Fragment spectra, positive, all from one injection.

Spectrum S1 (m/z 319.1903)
[95.0854, 24] C7H11+, [107.0855, 26] C8H11+, [119.0854, 22] C9H11+, [191.1429, 100] C13H19O+ (C6H8O3 lost), [255.1736, 22] C18H23O+ (CH2O2 + H2O lost), [273.1489, 23] C17H21O3+ (C2H6O lost), [283.1692, 29] C19H23O2+ (2 H2O lost), [301.1432, 33], [301.1799, 54] C19H25O3+ (H2O lost), [319.1900, 74] C19H27O4+ precursor
Call: Composition C19H27O4+; not identified further. Estimated probability 1.00. Retention 7.2 min.

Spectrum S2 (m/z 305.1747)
[109.0647, 55] C7H9O+ (C11H16O3 lost), [119.0855, 20] C9H11+ (C9H14O4 lost), [151.0753, 82] C9H11O2+ (C9H14O2 lost), [159.1168, 22] C12H15+ (C6H10O4 lost), [241.1588, 25] C17H21O+ (CH2O2 + H2O lost), [245.1534, 25] C16H21O2+ (C2H4O2 lost), [259.1689, 35] C17H23O2+ (CH2O2 lost), [264.1307, 24], [287.1639, 51] C18H23O3+ (H2O lost), [305.1736, 100] C18H25O4+ precursor
Call: Composition C18H25O4+; not identified further. Estimated probability 1.00. Retention 7.2 min.

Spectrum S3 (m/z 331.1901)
[95.0855, 12] C7H11+, [121.1009, 13] C9H13+, [135.0804, 15] C9H11O+ (C11H16O3 lost), [157.1016, 12] C12H13+ (C8H14O4 lost), [271.1690, 12] C18H23O2+ (C2H4O2 lost), [285.1847, 16] C19H25O2+ (CH2O2 lost), [295.1690, 14] C20H23O2+ (2 H2O lost), [313.1433, 12], [313.1796, 36] C20H25O3+ (H2O lost), [331.1892, 100] C20H27O4+ precursor
Call: Composition C20H27O4+; not identified further. Estimated probability 0.99. Retention 7.2 min.

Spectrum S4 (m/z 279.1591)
[149.0232, 100] C8H5O3+ (C8H18O lost), [173.1324, 18] C13H17+ (C3H6O4 lost), [187.1478, 13] C14H19+ (C2H4O4 lost), [215.1429, 18] C15H19O+ (CH2O2 + H2O lost), [219.1377, 14] C14H19O2+ (C2H4O2 lost), [221.1169, 16] C13H17O3+ (C3H6O lost), [233.1528, 22] C15H21O2+ (CH2O2 lost), [243.1379, 16] C16H19O2+ (2 H2O lost), [261.1479, 32] C16H21O3+ (H2O lost), [279.1575, 62] C16H23O4+ precursor
Call: C16H23O4+; most likely C16H22O4 as [M+H]+. No structure assigned. Estimated probability 0.85. Retention 7.2 min.
Chance of each structure for C16H22O4 [M+H]+: 16% Dibutyl phthalate, CCCCOC(=O)c1ccccc1C(=O)OCCCC; 84% none of these

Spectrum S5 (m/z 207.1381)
[105.0697, 26] C8H9+ (C5H10O2 lost), [107.0854, 27] C8H11+ (C5H8O2 lost), [119.0854, 31] C9H11+ (C4H8O2 lost), [147.1166, 63] C11H15+ (C2H4O2 lost), [149.0959, 24] C10H13O+ (C3H6O lost), [161.0961, 24] C11H13O+ (C2H6O lost), [161.1324, 25] C12H17+ (CH2O2 lost), [165.1273, 24] C11H17O+ (C2H2O lost), [189.1273, 67] C13H17O+ (H2O lost), [207.1379, 100] C13H19O2+ precursor
Call: Composition C13H19O2+; not identified further. Estimated probability 1.00. Retention 7.2 min.

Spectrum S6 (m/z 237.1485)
[107.0854, 20] C8H11+ (C6H10O3 lost), [121.1010, 28] C9H13+ (C5H8O3 lost), [133.1010, 20] C10H13+ (C4H8O3 lost), [135.0803, 19] C9H11O+ (C5H10O2 lost), [159.1169, 16] C12H15+ (C2H6O3 lost), [173.1322, 47] C13H17+ (CH2O2 + H2O lost), [177.1272, 32] C12H17O+ (C2H4O2 lost), [191.1428, 49] C13H19O+ (CH2O2 lost), [219.1378, 73] C14H19O2+ (H2O lost), [237.1479, 100] C14H21O3+ precursor
Call: C14H21O3+; most likely C14H20O3 as [M+H]+. No structure assigned. Estimated probability 0.92. Retention 7.3 min.

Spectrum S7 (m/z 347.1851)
[81.0700, 13] C6H9+, [107.0854, 12] C8H11+, [121.1006, 14] C9H13+, [145.1010, 12] C11H13+, [171.1166, 13] C13H15+ (C7H12O5 lost), [283.1693, 32] C19H23O2+ (CH2O2 + H2O lost), [301.1799, 20] C19H25O3+ (CH2O2 lost), [311.1641, 28] C20H23O3+ (2 H2O lost), [329.1743, 67] C20H25O4+ (H2O lost), [347.1837, 100] C20H27O5+ precursor
Call: Composition C20H27O5+; not identified further. Estimated probability 1.00. Retention 7.3 min.

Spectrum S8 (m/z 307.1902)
[109.1012, 21] C8H13+ (C10H14O4 lost), [145.1011, 29] C11H13+ (C7H14O4 lost), [201.1635, 34] C15H21+ (C3H6O4 lost), [205.1223, 24] C13H17O2+ (C5H10O2 lost), [243.1743, 29] C17H23O+ (CH2O2 + H2O lost), [261.1854, 30] C17H25O2+ (CH2O2 lost), [271.1700, 32] C18H23O2+ (2 H2O lost), [289.1440, 25], [289.1804, 54] C18H25O3+ (H2O lost), [307.1907, 100] C18H27O4+ precursor
Call: Composition C18H27O4+; not identified further. Estimated probability 1.00. Retention 7.3 min.

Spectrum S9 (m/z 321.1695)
[107.0852, 24] C8H11+, [159.1168, 29] C12H15+ (C6H10O5 lost), [257.1533, 42] C17H21O2+ (CH2O2 + H2O lost), [261.1488, 26] C16H21O3+ (C2H4O2 lost), [275.1637, 43] C17H23O3+ (CH2O2 lost), [285.1486, 35] C18H21O3+ (2 H2O lost), [285.1847, 26], [303.1586, 64] C18H23O4+ (H2O lost), [303.1949, 27], [321.1685, 100] C18H25O5+ precursor
Call: C18H25O5+; most likely C18H24O5 as [M+H]+. No structure assigned. Estimated probability 0.90. Retention 7.3 min.

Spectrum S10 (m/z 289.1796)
[145.1009, 11] C11H13+ (C7H12O3 lost), [159.1168, 9] C12H15+ (C6H10O3 lost), [171.1167, 13] C13H15+ (C5H10O3 lost), [173.0959, 9] C12H13O+ (C6H12O2 lost), [185.1323, 20] C14H17+ (C4H8O3 lost), [213.1270, 20] C15H17O+ (C3H8O2 lost), [229.1585, 83] C16H21O+ (C2H4O2 lost), [243.1742, 10] C17H23O+ (CH2O2 lost), [271.1691, 35] C18H23O2+ (H2O lost), [289.1795, 100] C18H25O3+ precursor
Call: Composition C18H25O3+; not identified further. Estimated probability 1.00. Retention 7.3 min.

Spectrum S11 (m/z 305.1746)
[107.0854, 14] C8H11+ (C10H14O4 lost), [159.1169, 15] C12H15+ (C6H10O4 lost), [173.0961, 17] C12H13O+ (C6H12O3 lost), [241.1586, 23] C17H21O+ (CH2O2 + H2O lost), [243.1573, 16], [245.1536, 17] C16H21O2+ (C2H4O2 lost), [259.1690, 26] C17H23O2+ (CH2O2 lost), [269.1543, 16] C18H21O2+ (2 H2O lost), [287.1645, 42] C18H23O3+ (H2O lost), [305.1747, 100] C18H25O4+ precursor
Call: Composition C18H25O4+; not identified further. Estimated probability 1.00. Retention 7.3 min.

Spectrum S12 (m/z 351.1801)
[107.0854, 50] C8H11+, [109.1011, 96] C8H13+, [269.1536, 50] C18H21O2+ (CH6O4 lost), [287.1640, 89] C18H23O3+ (CH2O2 + H2O lost), [305.1743, 56] C18H25O4+ (CH2O2 lost), [315.1588, 78] C19H23O4+ (2 H2O lost), [315.1950, 48], [333.1689, 100] C19H25O5+ (H2O lost), [333.2063, 78], [351.1787, 79] C19H27O6+ precursor
Call: C19H27O6+; most likely C19H26O6 as [M+H]+. No structure assigned. Estimated probability 0.89. Retention 7.3 min.

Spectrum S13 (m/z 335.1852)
[95.0857, 30] C7H11+, [107.0854, 34] C8H11+, [109.1015, 28] C8H13+, [133.1010, 30] C10H13+, [171.1162, 33] C13H15+ (C6H12O5 lost), [271.1692, 74] C18H23O2+ (CH2O2 + H2O lost), [289.1797, 36] C18H25O3+ (CH2O2 lost), [299.1643, 47] C19H23O3+ (2 H2O lost), [317.1747, 100] C19H25O4+ (H2O lost), [335.1840, 96] C19H27O5+ precursor
Call: Composition C19H27O5+; not identified further. Estimated probability 1.00. Retention 7.3 min.

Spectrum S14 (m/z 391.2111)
[149.0231, 100] C8H5O3+, [159.1169, 22] C12H15+, [211.1477, 48] C16H19+ (C6H12O6 lost), [255.1744, 27] C18H23O+ (C4H8O5 lost), [273.1847, 58] C18H25O2+ (C4H6O4 lost), [327.1954, 24] C21H27O3+ (CH2O2 + H2O lost), [347.2210, 54] C21H31O4+ (CO2 lost), [355.1901, 26] C22H27O4+ (2 H2O lost), [373.2026, 23], [391.2123, 67] C22H31O6+ precursor
Call: Composition C22H31O6+; not identified further. Estimated probability 1.00. Retention 7.4 min.

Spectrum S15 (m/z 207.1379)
[95.0491, 13] C6H7O+ (C7H12O lost), [109.0646, 18] C7H9O+ (C6H10O lost), [119.0854, 12] C9H11+ (C4H8O2 lost), [147.1165, 15] C11H15+ (C2H4O2 lost), [149.0959, 16] C10H13O+ (C3H6O lost), [151.0752, 68] C9H11O2+ (C4H8 lost), [165.1272, 24] C11H17O+ (C2H2O lost), [189.0907, 11], [189.1269, 21] C13H17O+ (H2O lost), [207.1377, 100] C13H19O2+ precursor
Call: Composition C13H19O2+; not identified further. Estimated probability 1.00. Retention 7.4 min.

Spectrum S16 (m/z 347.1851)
[81.0700, 11] C6H9+, [95.0856, 12] C7H11+, [107.0854, 12] C8H11+, [119.0857, 12] C9H11+, [255.1749, 11] C18H23O+ (C2H4O4 lost), [283.1701, 24], [301.1808, 20], [311.1650, 20], [329.1753, 43] C20H25O4+ (H2O lost), [347.1847, 100] C20H27O5+ precursor
Call: Composition C20H27O5+; not identified further. Estimated probability 1.00. Retention 7.4 min.

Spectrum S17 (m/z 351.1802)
[107.0854, 41] C8H11+, [109.1011, 47] C8H13+, [259.1693, 36] C17H23O2+ (C2H4O4 lost), [287.1638, 84] C18H23O3+ (CH2O2 + H2O lost), [305.1758, 41], [315.1590, 64] C19H23O4+ (2 H2O lost), [315.1956, 47], [333.1694, 100] C19H25O5+ (H2O lost), [333.2054, 47], [351.1787, 68] C19H27O6+ precursor
Call: C19H27O6+; most likely C19H26O6 as [M+H]+. No structure assigned. Estimated probability 0.88. Retention 7.4 min.

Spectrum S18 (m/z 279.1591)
[119.0853, 11] C9H11+ (C7H12O4 lost), [133.1012, 10] C10H13+ (C6H10O4 lost), [149.0232, 100] C8H5O3+ (C8H18O lost), [173.1322, 15] C13H17+ (C3H6O4 lost), [215.1429, 14] C15H19O+ (CH2O2 + H2O lost), [219.1380, 12] C14H19O2+ (C2H4O2 lost), [233.1531, 15] C15H21O2+ (CH2O2 lost), [243.1382, 11] C16H19O2+ (2 H2O lost), [261.1483, 30] C16H21O3+ (H2O lost), [279.1576, 41] C16H23O4+ precursor
Call: C16H23O4+; most likely C16H22O4 as [M+H]+. No structure assigned. Estimated probability 0.94. Retention 7.4 min.
Chance of each structure for C16H22O4 [M+H]+: 16% Dibutyl phthalate, CCCCOC(=O)c1ccccc1C(=O)OCCCC; 84% none of these

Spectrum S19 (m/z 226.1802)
[81.0701, 3] C6H9+ (C7H15NO2 lost), [83.0856, 2] C6H11+ (C7H13NO2 lost), [84.9599, 2], [95.0855, 3] C7H11+ (C6H13NO2 lost), [110.0967, 2] C7H12N+ (C6H12O2 lost), [138.0910, 2] C8H12NO+ (C5H12O lost), [173.1326, 2] C13H17+ (2 H2O + NH3 lost), [180.1743, 13] C12H22N+ (CH2O2 lost), [208.1694, 42] C13H22NO+ (H2O lost), [226.1800, 100] C13H24NO2+ precursor
Call: Composition C13H24NO2+; not identified further. Estimated probability 1.00. Retention 7.4 min.

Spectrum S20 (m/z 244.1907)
[81.0700, 10] C6H9+ (C7H17NO3 lost), [83.0855, 8] C6H11+ (C7H15NO3 lost), [95.0855, 8] C7H11+ (C6H15NO3 lost), [107.0853, 8] C8H11+ (C5H15NO3 lost), [121.1007, 8] C9H13+ (C4H13NO3 lost), [163.1481, 14] C12H19+ (CH7NO3 lost), [173.1324, 11] C13H17+ (H9NO3 lost), [180.1744, 31] C12H22N+ (CH2O2 + H2O lost), [209.1533, 17] C13H21O2+ (H2O + NH3 lost), [226.1800, 100] C13H24NO2+ (H2O lost)
Call: Composition C13H26NO3+; not identified further. Likely class: Fatty Acyls. Estimated probability 1.00. Retention 7.4 min.

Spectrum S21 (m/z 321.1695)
[107.0853, 22] C8H11+, [133.1009, 23] C10H13+ (C8H12O5 lost), [145.1007, 23] C11H13+ (C7H12O5 lost), [257.1535, 44] C17H21O2+ (CH2O2 + H2O lost), [275.1641, 46] C17H23O3+ (CH2O2 lost), [285.1481, 28] C18H21O3+ (2 H2O lost), [285.1847, 42], [303.1587, 71] C18H23O4+ (H2O lost), [303.1953, 36], [321.1683, 100] C18H25O5+ precursor
Call: Composition C18H25O5+; not identified further. Estimated probability 0.99. Retention 7.5 min.

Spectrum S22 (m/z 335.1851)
[107.0856, 33] C8H11+, [121.1009, 31] C9H13+, [159.1167, 35] C12H15+ (C7H12O5 lost), [271.1691, 64] C18H23O2+ (CH2O2 + H2O lost), [289.1800, 35] C18H25O3+ (CH2O2 lost), [299.1640, 51] C19H23O3+ (2 H2O lost), [299.2000, 36], [317.1744, 81] C19H25O4+ (H2O lost), [317.2111, 43], [335.1840, 100] C19H27O5+ precursor
Call: Composition C19H27O5+; not identified further. Estimated probability 1.00. Retention 7.5 min.

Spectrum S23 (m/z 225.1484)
[85.0285, 75] C4H5O2+ (C9H16O lost), [107.0854, 13] C8H11+ (C5H10O3 lost), [109.1012, 19] C8H13+ (C5H8O3 lost), [121.1010, 19] C9H13+ (C4H8O3 lost), [123.0804, 14] C8H11O+ (C5H10O2 lost), [123.1167, 100] C9H15+ (C4H6O3 lost), [149.0959, 18] C10H13O+ (C3H8O2 lost), [189.1272, 15] C13H17O+ (2 H2O lost), [207.1378, 52] C13H19O2+ (H2O lost), [225.1476, 16] C13H21O3+ precursor
Call: C13H21O3+; most likely C13H20O3 as [M+H]+. No structure assigned. Estimated probability 0.93. Retention 7.5 min.

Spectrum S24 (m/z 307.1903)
[111.0804, 32] C7H11O+ (C11H16O3 lost), [149.0959, 92] C10H13O+ (C8H14O3 lost), [151.1116, 64] C10H15O+ (C8H12O3 lost), [203.1431, 36] C14H19O+ (C4H8O3 lost), [243.1742, 42] C17H23O+ (CH2O2 + H2O lost), [261.1843, 56] C17H25O2+ (CH2O2 lost), [271.1691, 43] C18H23O2+ (2 H2O lost), [289.1427, 34], [289.1795, 100] C18H25O3+ (H2O lost), [307.1895, 99] C18H27O4+ precursor
Call: Composition C18H27O4+; not identified further. Estimated probability 1.00. Retention 7.5 min.

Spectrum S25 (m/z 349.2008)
[107.0853, 13] C8H11+, [159.1169, 13] C12H15+ (C8H14O5 lost), [271.1687, 13] C18H23O2+ (C2H6O3 lost), [285.1848, 24] C19H25O2+ (CH2O2 + H2O lost), [303.1586, 12] C18H23O4+ (C2H6O lost), [303.1954, 17] C19H27O3+ (CH2O2 lost), [313.1796, 27] C20H25O3+ (2 H2O lost), [331.1534, 17], [331.1904, 58] C20H27O4+ (H2O lost), [349.2000, 100] C20H29O5+ precursor
Call: C20H29O5+; most likely C20H28O5 as [M+H]+. No structure assigned. Estimated probability 0.88. Retention 7.5 min.

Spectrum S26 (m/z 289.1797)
[107.0855, 19] C8H11+ (C10H14O3 lost), [109.0647, 33] C7H9O+ (C11H16O2 lost), [149.0957, 28] C10H13O+ (C8H12O2 lost), [185.1325, 20] C14H17+ (C4H8O3 lost), [229.1591, 36] C16H21O+ (C2H4O2 lost), [231.1376, 26] C15H19O2+ (C3H6O lost), [243.1734, 23] C17H23O+ (CH2O2 lost), [253.1589, 28] C18H21O+ (2 H2O lost), [271.1696, 95] C18H23O2+ (H2O lost), [289.1796, 100] C18H25O3+ precursor
Call: Composition C18H25O3+; not identified further. Estimated probability 0.99. May be an in-source fragment of S22. Retention 7.5 min.

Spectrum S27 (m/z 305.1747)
[159.1170, 19] C12H15+ (C6H10O4 lost), [177.1272, 25] C12H17O+ (C6H8O3 lost), [181.0858, 20], [199.1484, 15], [241.1587, 20] C17H21O+ (CH2O2 + H2O lost), [245.1536, 19] C16H21O2+ (C2H4O2 lost), [259.1692, 75] C17H23O2+ (CH2O2 lost), [269.1534, 14] C18H21O2+ (2 H2O lost), [287.1641, 46] C18H23O3+ (H2O lost), [305.1738, 100] C18H25O4+ precursor
Call: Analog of parthenolide (C=C1C(=O)OC2C1CCC(C)=CCCC1(C)OC21); mass difference +56.0262, +C3H4O. (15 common, 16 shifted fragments) Ion C18H25O4+, neutral C18H24O4. The link is tentative. Retention 7.5 min.

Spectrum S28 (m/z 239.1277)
[83.0492, 12] C5H7O+ (C8H12O3 lost), [105.0334, 95] C7H5O+ (C6H14O3 lost), [109.1011, 9] C8H13+ (C5H6O4 lost), [163.0752, 100] C10H11O2+ (C3H8O2 lost), [179.1065, 18] C11H15O2+ (C2H4O2 lost), [181.0858, 8] C10H13O3+ (C3H6O lost), [197.1169, 35] C11H17O3+ (C2H2O lost), [221.1174, 7] C13H17O3+ (H2O lost), [221.1531, 10], [239.1274, 45] C13H19O4+ precursor
Call: C13H19O4+; most likely C13H18O4 as [M+H]+. No structure assigned. Likely class: Benzene and substituted derivatives. Estimated probability 0.95. Retention 7.6 min.

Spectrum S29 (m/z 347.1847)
[93.0700, 11] C7H9+, [95.0855, 13] C7H11+, [107.0854, 12] C8H11+, [157.1012, 12] C12H13+ (C8H14O5 lost), [283.1693, 28] C19H23O2+ (CH2O2 + H2O lost), [287.1638, 11] C18H23O3+ (C2H4O2 lost), [301.1795, 21] C19H25O3+ (CH2O2 lost), [311.1640, 20] C20H23O3+ (2 H2O lost), [329.1744, 42] C20H25O4+ (H2O lost), [347.1834, 100] C20H27O5+ precursor
Call: Level 4: C20H27O5+. Retention 7.6 min.

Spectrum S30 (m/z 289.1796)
[109.0647, 36] C7H9O+ (C11H16O2 lost), [151.0754, 46] C9H11O2+ (C9H14O lost), [157.1015, 16] C12H13+ (C6H12O3 lost), [171.1168, 17] C13H15+ (C5H10O3 lost), [185.1322, 25] C14H17+ (C4H8O3 lost), [195.1165, 21] C15H15+ (C3H10O3 lost), [213.1272, 96] C15H17O+ (C3H8O2 lost), [231.1377, 78] C15H19O2+ (C3H6O lost), [271.1694, 47] C18H23O2+ (H2O lost), [289.1794, 100] C18H25O3+ precursor
Call: Composition C18H25O3+; not identified further. Estimated probability 0.99. Retention 7.6 min.

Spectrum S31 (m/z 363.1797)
[171.1169, 25] C13H15+ (C7H12O6 lost), [281.1533, 24] C19H21O2+ (CH6O4 lost), [299.1635, 48] C19H23O3+ (CH2O2 + H2O lost), [299.2005, 27], [317.1743, 40] C19H25O4+ (CH2O2 lost), [327.1584, 34] C20H23O4+ (2 H2O lost), [327.1956, 30], [345.1693, 63] C20H25O5+ (H2O lost), [345.2057, 30], [363.1782, 100] C20H27O6+ precursor
Call: C20H27O6+; most likely C20H26O6 as [M+H]+. No structure assigned. Estimated probability 0.92. Retention 7.6 min.

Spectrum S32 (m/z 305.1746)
[109.0647, 18] C7H9O+ (C11H16O3 lost), [119.0855, 20] C9H11+ (C9H14O4 lost), [159.1170, 18] C12H15+ (C6H10O4 lost), [163.0750, 21] C10H11O2+ (C8H14O2 lost), [205.1219, 30] C13H17O2+ (C5H8O2 lost), [241.1593, 21] C17H21O+ (CH2O2 + H2O lost), [259.1695, 37] C17H23O2+ (CH2O2 lost), [269.1533, 22] C18H21O2+ (2 H2O lost), [287.1640, 79] C18H23O3+ (H2O lost), [305.1736, 100] C18H25O4+ precursor
Call: Composition C18H25O4+; not identified further. Estimated probability 1.00. Retention 7.6 min.
Chance of each structure for C18H24O4 [M+H]+: 7% C=C1CCC(C2CC(=O)OC2=O)C(=O)CCC2C1CC2(C)C; 6% CC(C=CC1(O)C(C)=C(C2CC2)C(=O)CC1(C)C)=CC(=O)O; 87% none of these

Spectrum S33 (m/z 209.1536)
[84.9597, 15], [107.0854, 7] C8H11+ (C5H10O2 lost), [109.1011, 9] C8H13+ (C5H8O2 lost), [121.1010, 7] C9H13+ (C4H8O2 lost), [133.1010, 6] C10H13+ (C3H8O2 lost), [149.1324, 100] C11H17+ (C2H4O2 lost), [163.1479, 11] C12H19+ (CH2O2 lost), [173.1322, 6] C13H17+ (2 H2O lost), [191.1428, 31] C13H19O+ (H2O lost), [209.1530, 14] C13H21O2+ precursor
Call: C13H21O2+; most likely C13H20O2 as [M+H]+. No structure assigned. Estimated probability 0.77. Retention 7.7 min.

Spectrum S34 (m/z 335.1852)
[109.1011, 34] C8H13+, [121.1011, 31] C9H13+, [133.1011, 31] C10H13+, [271.1693, 65] C18H23O2+ (CH2O2 + H2O lost), [289.1793, 44] C18H25O3+ (CH2O2 lost), [299.1639, 53] C19H23O3+ (2 H2O lost), [299.2001, 46], [317.1747, 87] C19H25O4+ (H2O lost), [317.2110, 44], [335.1837, 100] C19H27O5+ precursor
Call: Composition C19H27O5+; not identified further. Estimated probability 1.00. Retention 7.7 min.

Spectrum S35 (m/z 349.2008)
[81.0698, 26] C6H9+, [95.0854, 33] C7H11+, [107.0854, 28] C8H11+, [133.1010, 28] C10H13+, [285.1846, 55] C19H25O2+ (CH2O2 + H2O lost), [303.1955, 27] C19H27O3+ (CH2O2 lost), [313.1794, 65] C20H25O3+ (2 H2O lost), [331.1530, 34], [331.1899, 77] C20H27O4+ (H2O lost), [349.1997, 100] C20H29O5+ precursor
Call: C20H29O5+; most likely C20H28O5 as [M+H]+. No structure assigned. Estimated probability 0.86. Retention 7.7 min.

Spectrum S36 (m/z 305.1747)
[107.0855, 20] C8H11+ (C10H14O4 lost), [135.0804, 34] C9H11O+ (C9H14O3 lost), [163.0752, 66] C10H11O2+ (C8H14O2 lost), [173.1326, 22] C13H17+ (C5H8O4 lost), [205.1222, 71] C13H17O2+ (C5H8O2 lost), [221.1172, 30] C13H17O3+ (C5H8O lost), [259.1436, 36], [259.1693, 19] C17H23O2+ (CH2O2 lost), [287.1642, 51] C18H23O3+ (H2O lost), [305.1736, 100] C18H25O4+ precursor
Call: Composition C18H25O4+; not identified further. Estimated probability 1.00. Retention 7.7 min.

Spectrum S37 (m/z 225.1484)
[85.0285, 47] C4H5O2+ (C9H16O lost), [109.1011, 81] C8H13+ (C5H8O3 lost), [121.1011, 52] C9H13+ (C4H8O3 lost), [123.1166, 46] C9H15+ (C4H6O3 lost), [149.0961, 50] C10H13O+ (C3H8O2 lost), [161.1325, 46] C12H17+ (CH2O2 + H2O lost), [165.1273, 66] C11H17O+ (C2H4O2 lost), [179.1427, 45] C12H19O+ (CH2O2 lost), [207.1378, 100] C13H19O2+ (H2O lost), [225.1480, 74] C13H21O3+ precursor
Call: C13H21O3+; most likely C13H20O3 as [M+H]+. No structure assigned. Estimated probability 0.87. Retention 7.8 min.

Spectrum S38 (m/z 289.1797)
[95.0490, 16] C6H7O+ (C12H18O2 lost), [109.0647, 39] C7H9O+ (C11H16O2 lost), [109.1011, 13] C8H13+ (C10H12O3 lost), [145.1010, 7] C11H13+ (C7H12O3 lost), [151.0753, 100] C9H11O2+ (C9H14O lost), [175.0753, 8] C11H11O2+ (C7H14O lost), [187.1479, 9] C14H19+ (C4H6O3 lost), [233.1172, 8] C14H17O3+ (C4H8 lost), [271.1695, 6] C18H23O2+ (H2O lost), [289.1796, 18] C18H25O3+ precursor
Call: Composition C18H25O3+; not identified further. Estimated probability 1.00. Retention 7.8 min.

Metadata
Source given for the study: environmental samples
Acquired on: Q Exactive
Preparation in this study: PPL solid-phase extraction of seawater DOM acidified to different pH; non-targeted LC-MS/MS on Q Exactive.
Sample: material: seawater dissolved organic matter; setting: coastal pier, seawater; extract: PPL solid-phase extraction at pH 6; treatment: sample pH 6 before extraction
Study: Non-targted LC-MS/MS of SIO Pier DOM samples pH-opti
Tags: DOM, non-targted metabolomics, San Diego, Ocean
